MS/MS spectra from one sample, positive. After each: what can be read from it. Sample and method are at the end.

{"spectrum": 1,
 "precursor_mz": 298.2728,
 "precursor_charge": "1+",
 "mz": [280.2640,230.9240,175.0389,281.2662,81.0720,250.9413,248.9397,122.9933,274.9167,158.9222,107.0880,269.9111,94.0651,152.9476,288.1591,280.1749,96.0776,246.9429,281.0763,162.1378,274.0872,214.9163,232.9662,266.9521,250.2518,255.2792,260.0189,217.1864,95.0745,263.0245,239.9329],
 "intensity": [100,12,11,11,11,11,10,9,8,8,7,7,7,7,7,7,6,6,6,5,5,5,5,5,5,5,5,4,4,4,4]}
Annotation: Composition C18H36NO2+; not identified further. Estimated probability 0.95. Observed at 6.2 min.
Peaks:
- 94.0651: C6H8N+
- 250.2518: C17H32N+ (loss of CH4O2)
- 280.2640: C18H34NO+ (loss of H2O)

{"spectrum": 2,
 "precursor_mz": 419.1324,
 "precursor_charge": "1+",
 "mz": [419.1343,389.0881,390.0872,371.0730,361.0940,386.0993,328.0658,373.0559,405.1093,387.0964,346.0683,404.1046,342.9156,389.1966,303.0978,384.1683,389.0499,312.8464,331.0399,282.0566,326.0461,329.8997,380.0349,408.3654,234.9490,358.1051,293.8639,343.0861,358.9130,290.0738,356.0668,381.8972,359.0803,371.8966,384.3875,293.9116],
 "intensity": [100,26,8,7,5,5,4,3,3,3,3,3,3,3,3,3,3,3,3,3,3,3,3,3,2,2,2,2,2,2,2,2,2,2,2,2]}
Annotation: Ion C21H23O9+, likely [M+H]+ of C21H22O9; structure open. Estimated probability 0.91. Observed at 6.3 min.
Possible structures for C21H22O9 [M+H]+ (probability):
- Natsudaidain, COc1ccc(-c2oc3c(OC)c(OC)c(OC)c(OC)c3c(=O)c2O)cc1OC (0.07)
- 8-Hydroxy-3,5,7,3',4',5'-hexamethoxyflavone, COc1cc(-c2oc3c(O)c(OC)cc(OC)c3c(=O)c2OC)cc(OC)c1OC (0.05)
- Gardenin A, COc1cc(-c2cc(=O)c3c(O)c(OC)c(OC)c(OC)c3o2)cc(OC)c1OC (0.03)
- something else (0.85)
Peaks:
- 361.0940: C18H17O8+ (loss of C3H6O)
- 371.0730: C19H15O8+ (loss of C2H8O)
- 389.0881: C19H17O9+ (loss of C2H6)
- 419.1343: C21H23O9+ precursor

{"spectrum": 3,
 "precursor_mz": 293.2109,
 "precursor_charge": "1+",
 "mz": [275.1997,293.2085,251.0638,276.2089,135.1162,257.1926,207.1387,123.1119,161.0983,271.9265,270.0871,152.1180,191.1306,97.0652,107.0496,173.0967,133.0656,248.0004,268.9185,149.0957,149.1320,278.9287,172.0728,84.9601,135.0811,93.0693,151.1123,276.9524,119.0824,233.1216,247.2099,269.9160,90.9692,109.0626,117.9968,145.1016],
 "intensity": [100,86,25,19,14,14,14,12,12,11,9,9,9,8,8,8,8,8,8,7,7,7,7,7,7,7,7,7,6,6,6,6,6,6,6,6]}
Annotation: Composition C18H29O3+; not identified further. Estimated probability 0.97. Observed at 6.4 min.
Peaks:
- 93.0693: C7H9+
- 97.0652: C6H9O+
- 107.0496: C7H7O+
- 133.0656: C9H9O+
- 135.0811: C9H11O+
- 135.1162: C10H15+
- 145.1016: C11H13+
- 149.0957: C10H13O+
- 149.1320: C11H17+
- 151.1123: C10H15O+
- 207.1387: C13H19O2+ (loss of C5H10O)
- 275.1997: C18H27O2+ (loss of H2O)
- 293.2085: C18H29O3+ precursor

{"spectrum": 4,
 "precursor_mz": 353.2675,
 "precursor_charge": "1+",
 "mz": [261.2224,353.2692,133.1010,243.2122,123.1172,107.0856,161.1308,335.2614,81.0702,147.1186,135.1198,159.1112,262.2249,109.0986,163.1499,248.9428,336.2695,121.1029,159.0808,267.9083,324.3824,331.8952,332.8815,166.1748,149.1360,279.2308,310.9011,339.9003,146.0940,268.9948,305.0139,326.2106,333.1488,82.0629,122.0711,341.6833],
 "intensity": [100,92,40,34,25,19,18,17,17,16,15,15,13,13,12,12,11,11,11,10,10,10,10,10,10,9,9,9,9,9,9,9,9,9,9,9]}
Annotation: Composition C21H37O4+; not identified further. Likely class: Fatty Acyls. Estimated probability 1.00. Observed at 6.9 min.
Peaks:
- 81.0702: C6H9+
- 107.0856: C8H11+
- 123.1172: C9H15+
- 133.1010: C10H13+
- 159.0808: C11H11O+
- 161.1308: C12H17+
- 243.2122: C18H27+
- 261.2224: C18H29O+ (loss of C3H8O3)
- 279.2308: C18H31O2+ (loss of C3H6O2)
- 353.2692: C21H37O4+ precursor

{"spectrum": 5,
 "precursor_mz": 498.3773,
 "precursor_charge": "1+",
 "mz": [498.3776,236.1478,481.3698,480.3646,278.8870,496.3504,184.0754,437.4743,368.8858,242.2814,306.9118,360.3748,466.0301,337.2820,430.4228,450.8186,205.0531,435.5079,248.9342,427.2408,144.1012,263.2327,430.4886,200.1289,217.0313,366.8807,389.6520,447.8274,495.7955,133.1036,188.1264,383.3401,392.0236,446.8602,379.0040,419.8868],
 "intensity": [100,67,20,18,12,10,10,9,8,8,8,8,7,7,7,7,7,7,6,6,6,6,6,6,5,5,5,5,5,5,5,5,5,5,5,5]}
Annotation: Level 3: LDGTS 18:2 | C28H51NO6 | [M+H]+. Double-bond position and branching are not determined. Observed at 7.3 min.
Peaks:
- 144.1012: C7H14NO2+
- 188.1264: C9H18NO3+
- 200.1289: C10H18NO3+
- 236.1478: C10H22NO5+
- 480.3646: C28H50NO5+ (loss of H2O)
- 498.3776: C28H52NO6+ precursor

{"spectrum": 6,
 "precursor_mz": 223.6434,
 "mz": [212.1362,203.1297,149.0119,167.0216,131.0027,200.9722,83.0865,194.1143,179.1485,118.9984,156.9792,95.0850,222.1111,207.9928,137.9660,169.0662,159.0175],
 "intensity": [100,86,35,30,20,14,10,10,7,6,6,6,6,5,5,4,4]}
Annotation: Not annotated. Observed at 9.3 min.

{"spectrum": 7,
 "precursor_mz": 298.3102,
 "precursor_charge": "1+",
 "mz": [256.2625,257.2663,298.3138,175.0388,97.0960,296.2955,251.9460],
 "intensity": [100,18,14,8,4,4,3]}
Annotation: Ion C19H40NO+, likely [M+H]+ of C19H39NO; structure open. Estimated probability 0.96. Observed at 10.6 min.
Possible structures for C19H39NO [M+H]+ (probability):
- Hexadecanoic acid propylamide, CCCCCCCCCCCCCCCC(=O)NCCC (0.14)
- something else (0.86)
Peaks:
- 256.2625: C16H34NO+ (loss of C3H6)

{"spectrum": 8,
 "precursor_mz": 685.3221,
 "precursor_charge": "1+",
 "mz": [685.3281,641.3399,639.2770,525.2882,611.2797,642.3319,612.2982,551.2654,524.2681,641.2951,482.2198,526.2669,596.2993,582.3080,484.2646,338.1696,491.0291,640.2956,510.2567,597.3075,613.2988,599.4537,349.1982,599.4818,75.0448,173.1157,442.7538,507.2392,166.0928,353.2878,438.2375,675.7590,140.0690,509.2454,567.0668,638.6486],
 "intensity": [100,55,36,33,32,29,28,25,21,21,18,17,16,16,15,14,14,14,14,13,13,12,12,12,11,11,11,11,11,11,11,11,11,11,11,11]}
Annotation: C36H42FN8O5+ fits the precursor and fragments; [M+H]+ of C36H41FN8O5. Structure not assigned. Observed at 11.1 min.
Peaks:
- 75.0448: C3H7O2+
- 611.2797: C34H36FN6O4+ (loss of C2H6N2O)
- 612.2982: C35H39FN5O4+ (loss of CH3N3O)
- 639.2770: C35H36FN6O5+ (loss of CH6N2)
- 641.2951: C34H38FN8O4+ (loss of C2H4O)
- 641.3399: C35H42FN8O3+ (loss of CO2)
- 685.3281: C36H42FN8O5+ precursor

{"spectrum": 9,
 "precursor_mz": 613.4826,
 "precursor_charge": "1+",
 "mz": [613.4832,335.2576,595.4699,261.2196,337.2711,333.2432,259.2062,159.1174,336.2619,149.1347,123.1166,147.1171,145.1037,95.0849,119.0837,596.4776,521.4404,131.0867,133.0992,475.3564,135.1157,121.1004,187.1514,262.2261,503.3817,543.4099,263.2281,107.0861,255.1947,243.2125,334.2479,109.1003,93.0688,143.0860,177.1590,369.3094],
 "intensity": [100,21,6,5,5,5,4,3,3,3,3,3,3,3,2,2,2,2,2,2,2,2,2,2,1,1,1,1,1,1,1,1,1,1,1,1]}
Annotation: Ion C39H65O5+, likely [M+H]+ of C39H64O5; structure open. Likely class: Glycerolipids. Estimated probability 0.92. Observed at 11.2 min.
Peaks:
- 93.0688: C7H9+
- 95.0849: C7H11+
- 107.0861: C8H11+
- 109.1003: C8H13+
- 121.1004: C9H13+
- 123.1166: C9H15+
- 131.0867: C10H11+
- 135.1157: C10H15+
- 143.0860: C11H11+
- 147.1171: C11H15+
- 159.1174: C12H15+
- 243.2125: C18H27+
- 255.1947: C15H27O3+
- 259.2062: C18H27O+
- 261.2196: C18H29O+
- 333.2432: C21H33O3+
- 335.2576: C21H35O3+
- 337.2711: C21H37O3+
- 595.4699: C39H63O4+ (loss of H2O)
- 613.4832: C39H65O5+ precursor

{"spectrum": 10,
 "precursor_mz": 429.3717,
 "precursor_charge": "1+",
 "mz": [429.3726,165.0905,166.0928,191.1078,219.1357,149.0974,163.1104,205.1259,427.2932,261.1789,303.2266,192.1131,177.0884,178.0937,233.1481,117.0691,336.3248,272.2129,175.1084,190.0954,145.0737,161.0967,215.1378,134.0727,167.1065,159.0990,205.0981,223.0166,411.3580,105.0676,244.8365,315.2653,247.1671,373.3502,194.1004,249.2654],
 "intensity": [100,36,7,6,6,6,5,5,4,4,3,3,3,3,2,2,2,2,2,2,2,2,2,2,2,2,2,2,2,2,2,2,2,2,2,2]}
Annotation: Composition C29H49O2+; not identified further. Estimated probability 0.97. Observed at 12.6 min.
Peaks:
- 117.0691: C9H9+
- 161.0967: C11H13O+
- 163.1104: C11H15O+
- 165.0905: C10H13O2+
- 167.1065: C10H15O2+
- 191.1078: C12H15O2+
- 219.1357: C14H19O2+
- 247.1671: C16H23O2+
- 315.2653: C22H35O+
- 411.3580: C29H47O+ (loss of H2O)
- 429.3726: C29H49O2+ precursor

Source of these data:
Source: Citrus sinensis
Acquired on: maXis 4G
Preparation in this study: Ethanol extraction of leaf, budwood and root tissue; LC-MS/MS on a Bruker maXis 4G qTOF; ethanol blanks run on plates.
Sample: extract: ethanol; strain: Valencia scion; setting: orchard grove; genotype: rootstock Swingle; material: Budwood; disease rating: 3.5
Dataset: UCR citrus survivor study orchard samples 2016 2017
